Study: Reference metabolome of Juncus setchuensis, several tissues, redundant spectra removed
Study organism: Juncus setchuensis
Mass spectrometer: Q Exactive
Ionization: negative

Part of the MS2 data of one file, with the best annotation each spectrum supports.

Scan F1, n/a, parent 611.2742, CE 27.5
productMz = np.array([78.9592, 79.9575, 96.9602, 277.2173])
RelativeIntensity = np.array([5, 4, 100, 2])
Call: No confident match or formula.

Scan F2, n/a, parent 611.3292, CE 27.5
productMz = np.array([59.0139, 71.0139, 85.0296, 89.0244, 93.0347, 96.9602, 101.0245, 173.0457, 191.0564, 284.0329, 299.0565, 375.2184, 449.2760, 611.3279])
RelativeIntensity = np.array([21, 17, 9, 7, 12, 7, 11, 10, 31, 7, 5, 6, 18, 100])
assignment = ["C2H3O2-", "C3H3O2-", "C4H5O2-", "C3H5O3-", "C6H5O-", "", "C4H5O3-", "C7H9O5-", "C7H11O6-", "C15H8O6-•", "C16H11O6-", "", "C22H41O9-", "precursor"]
Call: Composition C28H51O14-; not identified further.

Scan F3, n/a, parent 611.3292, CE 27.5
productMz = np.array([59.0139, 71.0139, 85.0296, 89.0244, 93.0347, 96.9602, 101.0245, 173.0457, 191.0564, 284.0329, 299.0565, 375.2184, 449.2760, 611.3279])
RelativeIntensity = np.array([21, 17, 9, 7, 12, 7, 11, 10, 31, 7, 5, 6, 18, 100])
assignment = ["C2H3O2-", "C3H3O2-", "C4H5O2-", "C3H5O3-", "C6H5O-", "", "C4H5O3-", "C7H9O5-", "C7H11O6-", "C15H8O6-•", "C16H11O6-", "", "C22H41O9-", "precursor"]
Call: Composition C28H51O14-; not identified further.

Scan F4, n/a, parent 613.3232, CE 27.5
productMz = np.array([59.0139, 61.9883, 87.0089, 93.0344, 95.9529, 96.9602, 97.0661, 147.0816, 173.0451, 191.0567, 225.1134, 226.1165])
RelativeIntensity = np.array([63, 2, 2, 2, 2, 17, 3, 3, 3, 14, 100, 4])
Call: Unknown.

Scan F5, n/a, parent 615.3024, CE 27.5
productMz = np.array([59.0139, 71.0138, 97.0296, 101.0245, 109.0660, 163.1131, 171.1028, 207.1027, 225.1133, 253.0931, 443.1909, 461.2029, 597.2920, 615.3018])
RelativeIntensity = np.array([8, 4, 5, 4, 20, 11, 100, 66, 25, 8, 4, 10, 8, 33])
assignment = ["C2H3O2-", "C3H3O2-", "C5H5O2-", "C4H5O3-", "C7H9O-", "C11H15O-", "C9H15O3-", "C12H15O3-", "C12H17O4-", "C9H17O8-", "", "C21H33O11-", "C30H45O12- (H2O lost)", "precursor"]
Call: Composition C30H47O13-; not identified further.

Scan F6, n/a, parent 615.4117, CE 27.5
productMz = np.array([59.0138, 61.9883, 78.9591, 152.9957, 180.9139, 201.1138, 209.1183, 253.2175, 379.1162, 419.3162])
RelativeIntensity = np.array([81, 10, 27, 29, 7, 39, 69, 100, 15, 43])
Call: No confident match or formula.

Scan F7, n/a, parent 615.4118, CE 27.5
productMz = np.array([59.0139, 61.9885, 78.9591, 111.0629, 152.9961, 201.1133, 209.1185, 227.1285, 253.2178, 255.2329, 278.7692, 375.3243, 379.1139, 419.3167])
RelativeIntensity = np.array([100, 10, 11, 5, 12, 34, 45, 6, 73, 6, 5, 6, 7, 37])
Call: Unassigned.

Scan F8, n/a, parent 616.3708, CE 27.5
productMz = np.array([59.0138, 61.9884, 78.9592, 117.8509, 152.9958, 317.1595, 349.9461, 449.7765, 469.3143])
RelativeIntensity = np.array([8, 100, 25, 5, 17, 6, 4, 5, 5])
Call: Unknown.

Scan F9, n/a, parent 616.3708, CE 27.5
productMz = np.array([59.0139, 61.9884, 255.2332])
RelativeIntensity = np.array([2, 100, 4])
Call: Unassigned.

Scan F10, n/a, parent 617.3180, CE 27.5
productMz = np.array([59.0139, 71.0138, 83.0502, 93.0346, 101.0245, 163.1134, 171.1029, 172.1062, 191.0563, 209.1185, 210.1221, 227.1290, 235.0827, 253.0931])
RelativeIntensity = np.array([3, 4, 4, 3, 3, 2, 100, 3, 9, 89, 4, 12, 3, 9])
assignment = ["", "", "C5H7O-", "", "", "", "C9H15O3-", "", "C7H11O6-", "C12H17O3-", "", "C12H19O4-", "", "C9H17O8-"]
Call: Composition C30H49O13-; not identified further. Likely class: Fatty Acyls.

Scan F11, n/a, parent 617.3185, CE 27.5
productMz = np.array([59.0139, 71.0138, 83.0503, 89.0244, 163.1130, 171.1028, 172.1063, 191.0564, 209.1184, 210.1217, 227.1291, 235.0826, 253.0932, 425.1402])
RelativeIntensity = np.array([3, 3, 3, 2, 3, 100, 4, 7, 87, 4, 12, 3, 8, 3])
assignment = ["", "", "", "", "", "C9H15O3-", "", "C7H11O6-", "C12H17O3-", "", "C12H19O4-", "", "C9H17O8-", ""]
Call: Ion C30H49O13-, likely [M-H]- of C30H50O13; structure open. Likely class: Fatty Acyls.

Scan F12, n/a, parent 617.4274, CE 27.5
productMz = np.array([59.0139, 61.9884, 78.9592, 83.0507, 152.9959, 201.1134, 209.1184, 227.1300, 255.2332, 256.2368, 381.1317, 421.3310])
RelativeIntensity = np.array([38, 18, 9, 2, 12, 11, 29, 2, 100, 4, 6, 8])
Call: No annotation.

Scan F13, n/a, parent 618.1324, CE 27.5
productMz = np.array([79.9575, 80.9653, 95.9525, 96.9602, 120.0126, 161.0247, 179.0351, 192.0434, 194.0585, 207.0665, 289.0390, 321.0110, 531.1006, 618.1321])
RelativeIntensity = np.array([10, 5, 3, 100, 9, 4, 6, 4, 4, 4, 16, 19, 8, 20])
assignment = ["", "HO3S-", "", "HO4S-", "C3H6NO2S-", "", "C9H7O4-", "", "", "", "C11H13O7S-", "", "C22H27O11S2- (C3H5NO2 lost)", "precursor"]
Call: Ion C25H32NO13S2-, likely [M-H]- of C25H33NO13S2; structure open.

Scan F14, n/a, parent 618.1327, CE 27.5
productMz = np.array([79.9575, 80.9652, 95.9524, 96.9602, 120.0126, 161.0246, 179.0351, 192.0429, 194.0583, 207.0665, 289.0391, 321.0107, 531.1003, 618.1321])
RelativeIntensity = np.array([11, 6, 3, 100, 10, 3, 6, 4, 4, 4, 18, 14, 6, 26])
assignment = ["", "HO3S-", "", "HO4S-", "C3H6NO2S-", "", "C9H7O4-", "", "", "", "C11H13O7S-", "", "C22H27O11S2- (C3H5NO2 lost)", "precursor"]
Call: Ion C25H32NO13S2-, likely [M-H]- of C25H33NO13S2; structure open.

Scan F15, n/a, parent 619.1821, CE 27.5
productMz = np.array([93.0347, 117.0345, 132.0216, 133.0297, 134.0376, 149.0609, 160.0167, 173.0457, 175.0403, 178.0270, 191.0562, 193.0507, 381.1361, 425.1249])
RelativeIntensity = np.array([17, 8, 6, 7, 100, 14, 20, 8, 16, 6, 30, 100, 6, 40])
assignment = ["C6H5O-", "C8H5O-", "", "C8H5O2-", "C8H6O2-•", "C9H9O2-", "", "C7H9O5-", "C10H7O3-", "", "C7H11O6-", "C10H9O4-", "C22H21O6-", "C23H21O8-"]
Call: Composition C33H31O12-; not identified further.

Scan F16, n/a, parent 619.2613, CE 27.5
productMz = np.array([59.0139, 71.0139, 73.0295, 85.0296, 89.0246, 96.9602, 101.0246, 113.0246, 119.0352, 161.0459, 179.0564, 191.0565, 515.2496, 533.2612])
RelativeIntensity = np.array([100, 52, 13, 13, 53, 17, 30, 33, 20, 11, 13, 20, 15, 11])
assignment = ["C2H3O2-", "C3H3O2-", "C3H5O2-", "C4H5O2-", "C3H5O3-", "", "C4H5O3-", "C5H5O3-", "C4H7O4-", "C6H9O5-", "C6H11O6-", "C7H11O6-", "C25H39O11-", "C25H41O12- (C3H2O3 lost)"]
Call: Composition C28H43O15-; not identified further.

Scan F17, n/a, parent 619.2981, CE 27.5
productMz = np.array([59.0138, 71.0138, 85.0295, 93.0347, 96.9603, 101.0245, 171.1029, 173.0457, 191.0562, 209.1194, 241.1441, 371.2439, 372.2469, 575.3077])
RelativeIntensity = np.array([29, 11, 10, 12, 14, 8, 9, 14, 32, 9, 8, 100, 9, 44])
assignment = ["C2H3O2-", "C3H3O2-", "C4H5O2-", "C6H5O-", "", "C4H5O3-", "C9H15O3-", "C7H9O5-", "C7H11O6-", "C12H17O3-", "C13H21O4-", "C20H35O6-", "", "C28H47O12- (CO2 lost)"]
Call: Composition C29H47O14-; not identified further.

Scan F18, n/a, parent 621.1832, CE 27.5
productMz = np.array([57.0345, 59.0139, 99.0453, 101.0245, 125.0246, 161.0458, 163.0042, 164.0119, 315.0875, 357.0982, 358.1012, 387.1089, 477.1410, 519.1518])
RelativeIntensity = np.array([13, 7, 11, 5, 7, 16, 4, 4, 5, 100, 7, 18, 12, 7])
assignment = ["C3H5O-", "C2H3O2-", "C5H7O2-", "C4H5O3-", "C6H5O3-", "C6H9O5-", "", "", "C17H15O6-", "C19H17O7-", "", "C20H19O8-", "C23H25O11-", "C25H27O12-"]
Call: Ion C29H33O15-, likely [M-H]- of C29H34O15; structure open.

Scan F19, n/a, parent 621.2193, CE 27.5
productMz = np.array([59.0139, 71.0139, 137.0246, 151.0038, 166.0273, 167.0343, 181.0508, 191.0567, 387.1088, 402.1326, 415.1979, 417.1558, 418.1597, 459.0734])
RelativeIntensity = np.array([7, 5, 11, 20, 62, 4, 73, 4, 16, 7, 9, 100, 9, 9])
assignment = ["C2H3O2-", "C3H3O2-", "C7H5O3-", "", "C8H6O4-•", "", "C9H9O4-", "", "C20H19O8-", "", "C20H31O9-", "C22H25O8-", "", ""]
Call: Ion C30H37O14-, likely [M-H]- of C30H38O14; structure open. Likely class: Lignan glycosides.
Chance of each structure for C30H38O14 [M-H]-: COc1cc(C2OCC3C(c4cc(OC)c(OC5OC(COC(C)=O)C(O)C(O)C5O)c(OC)c4)OCC23)cc(OC)c1O, p=0.26; something else, p=0.74

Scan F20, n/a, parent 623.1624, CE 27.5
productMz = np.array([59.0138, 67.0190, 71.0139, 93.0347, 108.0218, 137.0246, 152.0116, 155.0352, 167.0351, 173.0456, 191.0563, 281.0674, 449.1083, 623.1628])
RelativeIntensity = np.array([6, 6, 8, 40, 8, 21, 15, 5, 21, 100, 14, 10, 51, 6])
assignment = ["C2H3O2-", "C4H3O-", "C3H3O2-", "C6H5O-", "", "C7H5O3-", "C7H4O4-•", "C7H7O4-", "C8H7O4-", "C7H9O5-", "C7H11O6-", "C13H13O7-", "", "precursor"]
Call: Composition C28H31O16-; not identified further.

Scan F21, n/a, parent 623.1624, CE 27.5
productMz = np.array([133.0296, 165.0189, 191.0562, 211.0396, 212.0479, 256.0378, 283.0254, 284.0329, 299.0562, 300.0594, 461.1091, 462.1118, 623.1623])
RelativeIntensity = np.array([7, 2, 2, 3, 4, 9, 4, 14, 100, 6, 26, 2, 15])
assignment = ["C8H5O2-", "", "", "", "", "", "", "C15H8O6-•", "C16H11O6-", "", "C22H21O11-", "", "precursor"]
Call: Ion C28H31O16-, likely [M-H]- of C28H32O16; structure open. Likely class: Flavonoids.

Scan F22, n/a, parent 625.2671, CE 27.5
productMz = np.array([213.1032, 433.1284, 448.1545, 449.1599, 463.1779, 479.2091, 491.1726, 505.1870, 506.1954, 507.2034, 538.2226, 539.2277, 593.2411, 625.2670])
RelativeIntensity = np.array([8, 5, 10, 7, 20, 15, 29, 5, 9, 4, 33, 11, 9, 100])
assignment = ["C13H13N2O-", "C23H19N3O6-•", "", "C24H23N3O6-•", "", "", "C29H23N4O4-", "C27H27N3O7-•", "C27H28N3O7-", "C27H29N3O7-•", "C31H30N4O5-•", "", "C34H33N4O6- (CH4O lost)", "precursor"]
Call: Ion C35H37N4O7-, likely [M-H]- of C35H38N4O7; structure open.

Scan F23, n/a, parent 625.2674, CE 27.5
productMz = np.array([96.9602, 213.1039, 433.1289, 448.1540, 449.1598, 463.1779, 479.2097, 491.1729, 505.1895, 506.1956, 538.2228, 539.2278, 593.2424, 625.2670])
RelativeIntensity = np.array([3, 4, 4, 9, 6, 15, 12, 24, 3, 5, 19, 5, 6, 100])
assignment = ["", "C13H13N2O-", "C23H19N3O6-•", "", "C24H23N3O6-•", "", "C29H27N4O3-", "C29H23N4O4-", "C30H25N4O4-", "C27H28N3O7-", "C31H30N4O5-•", "", "C34H33N4O6- (CH4O lost)", "precursor"]
Call: Ion C35H37N4O7-, likely [M-H]- of C35H38N4O7; structure open.

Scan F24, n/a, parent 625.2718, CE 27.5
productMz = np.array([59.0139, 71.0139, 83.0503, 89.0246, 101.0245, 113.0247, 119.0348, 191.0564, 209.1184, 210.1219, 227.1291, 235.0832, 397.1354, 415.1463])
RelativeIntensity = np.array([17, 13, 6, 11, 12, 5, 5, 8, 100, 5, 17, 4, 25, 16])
assignment = ["C2H3O2-", "C3H3O2-", "C5H7O-", "C3H5O3-", "C4H5O3-", "C5H5O3-", "C4H7O4-", "C7H11O6-", "C12H17O3-", "", "C12H19O4-", "C9H15O7-", "C15H25O12-", "C15H27O13-"]
Call: Ion C27H45O16-, likely [M-H]- of C27H46O16; structure open.

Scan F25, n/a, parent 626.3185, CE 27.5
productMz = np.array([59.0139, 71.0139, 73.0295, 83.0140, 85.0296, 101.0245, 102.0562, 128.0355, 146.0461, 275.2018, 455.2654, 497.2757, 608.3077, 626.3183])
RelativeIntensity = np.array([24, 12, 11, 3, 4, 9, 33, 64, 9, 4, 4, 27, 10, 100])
assignment = ["C2H3O2-", "C3H3O2-", "C3H5O2-", "C4H3O2-", "C4H5O2-", "C4H5O3-", "C4H8NO2-", "C5H6NO3-", "C5H8NO4-", "C18H27O2-", "C24H39O8-", "C26H41O9-", "C31H46NO11- (H2O lost)", "precursor"]
Call: Best ion formula, uncertain: C31H48NO12-.

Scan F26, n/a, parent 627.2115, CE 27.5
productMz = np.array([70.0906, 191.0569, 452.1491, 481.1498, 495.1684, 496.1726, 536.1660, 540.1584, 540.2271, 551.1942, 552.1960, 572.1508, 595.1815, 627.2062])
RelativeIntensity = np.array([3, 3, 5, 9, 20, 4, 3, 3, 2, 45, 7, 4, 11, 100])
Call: Not annotated.

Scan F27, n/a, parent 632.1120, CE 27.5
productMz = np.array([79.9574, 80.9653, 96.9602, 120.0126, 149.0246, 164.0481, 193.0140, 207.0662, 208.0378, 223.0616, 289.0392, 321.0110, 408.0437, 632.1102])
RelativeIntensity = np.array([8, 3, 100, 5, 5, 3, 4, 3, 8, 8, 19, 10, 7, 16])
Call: Not annotated.

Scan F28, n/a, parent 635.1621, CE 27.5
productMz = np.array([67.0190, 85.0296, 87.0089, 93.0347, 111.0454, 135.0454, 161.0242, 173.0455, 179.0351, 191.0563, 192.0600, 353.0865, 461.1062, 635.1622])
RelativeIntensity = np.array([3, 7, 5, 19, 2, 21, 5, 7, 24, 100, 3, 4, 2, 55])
assignment = ["", "C4H5O2-", "C3H3O3-", "C6H5O-", "", "C8H7O2-", "C9H5O3-", "C7H9O5-", "C9H7O4-", "C7H11O6-", "", "", "", "precursor"]
Call: Ion C29H31O16-, likely [M-H]- of C29H32O16; structure open.

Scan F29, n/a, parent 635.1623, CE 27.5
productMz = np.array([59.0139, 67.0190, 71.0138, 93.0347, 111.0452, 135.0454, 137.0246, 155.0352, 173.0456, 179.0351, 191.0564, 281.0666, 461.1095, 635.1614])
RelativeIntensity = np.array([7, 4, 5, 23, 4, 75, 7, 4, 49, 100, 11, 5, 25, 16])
assignment = ["C2H3O2-", "", "C3H3O2-", "C6H5O-", "C6H7O2-", "C8H7O2-", "C7H5O3-", "", "C7H9O5-", "C9H7O4-", "C7H11O6-", "C13H13O7-", "C22H21O11-", "precursor"]
Call: Composition C29H31O16-; not identified further.

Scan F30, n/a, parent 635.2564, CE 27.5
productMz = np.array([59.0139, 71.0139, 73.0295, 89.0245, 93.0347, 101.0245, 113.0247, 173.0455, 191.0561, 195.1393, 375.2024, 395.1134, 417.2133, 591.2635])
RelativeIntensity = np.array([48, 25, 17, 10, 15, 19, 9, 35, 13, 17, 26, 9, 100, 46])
assignment = ["C2H3O2-", "C3H3O2-", "C3H5O2-", "C3H5O3-", "C6H5O-", "C4H5O3-", "C5H5O3-", "C7H9O5-", "C7H11O6-", "C12H19O2-", "C18H31O8-", "", "C20H33O9-", ""]
Call: Ion C28H43O16-, likely [M-H]- of C28H44O16; structure open.
